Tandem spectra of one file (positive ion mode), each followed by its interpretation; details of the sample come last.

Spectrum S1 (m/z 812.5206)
671.5026 100
812.5198 85 = precursor
769.4781 46 = C43H71NaO8P+ (C2H5N lost)
672.5035 46
164.0084 44 = C2H8NNaO4P+
649.5191 37
770.4802 33
120.9653 21
809.4889 20
650.5231 14
717.4865 12 = C42H70O7P+ (C3H6NNaO lost)
673.5034 10
771.4863 9
810.4867 9
441.2377 7 = C21H39NaO6P+
184.0746 7
487.2175 7
689.5074 6
719.5022 6 = C42H72O7P+ (C3H4NNaO lost)
808.4827 5
145.9969 5 = C2H6NNaO3P+
651.5276 5
690.5119 4
671.4235 4
459.2448 4
718.4880 3
697.5037 3
674.5217 3
Call: Composition C45H76NNaO8P+; not identified further. Likely class: Glycerophospholipids. (p = 0.94). Eluted at 11.7 min.

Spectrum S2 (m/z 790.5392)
649.5181 100 = C43H69O4+ (C2H8NO4P lost)
650.5215 53
124.0871 33
125.0834 31
607.3921 18
663.4565 17 = C42H64O4P+ (C3H13NO4 lost)
651.5277 14
551.3268 11
495.2629 10
646.4904 10
787.5029 8
664.4556 7
744.4666 7
164.0084 6
608.3949 6
126.0849 5
339.2861 5
265.2527 5 = C18H33O+
624.5054 5
647.4987 4 = C36H72O7P+ (C9H5NO lost)
129.1005 4
354.2787 4 = C24H36NO+
645.4849 4
120.9675 4
552.3275 4
135.1147 3
385.2734 3
496.2667 3
Call: [M+H]+ of PE 40:7, C45H76NO8P (rule-based lipid annotation). Eluted at 11.8 min.

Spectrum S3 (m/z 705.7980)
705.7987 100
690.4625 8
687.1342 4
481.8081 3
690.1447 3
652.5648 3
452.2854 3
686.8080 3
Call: No annotation. Eluted at 12.1 min.

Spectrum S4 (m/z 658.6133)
274.2529 100 = C19H32N+
257.2262 56 = C19H29+
640.6039 33 = C43H78NO2+ (H2O lost)
292.2634 32 = C19H34NO+
275.2531 28
145.1011 22 = C11H13+
366.3741 14 = C24H48NO+
173.1320 14 = C13H17+
349.3452 12 = C24H45O+
258.2314 12
462.4323 12 = C30H56NO2+ (C13H24O lost)
159.1162 12 = C12H15+
641.6088 11
95.0857 11 = C7H11+
231.2097 10 = C17H27+
293.2665 10
81.0707 10 = C6H9+
622.5856 9
109.1016 8 = C8H13+
175.1491 8 = C13H19+
179.1816 8
123.1176 8 = C9H15+
274.2120 8
147.1188 7
367.3747 6
161.1302 6
131.0836 6
201.1639 5 = C15H21+
Call: C43H80NO3+; most likely C43H79NO3 as [M+H]+. No structure assigned. (p = 0.95). Eluted at 13.1 min.

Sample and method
Source given for the study: food metagenome
Mass spectrometer: maXis
Method: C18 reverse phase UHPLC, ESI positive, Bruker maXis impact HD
Material: Herring_raw
Extract: ethanol-water (19:1)
Setting: solid material, frozen
Title: GFOP - Food - Beverage - Data set 1
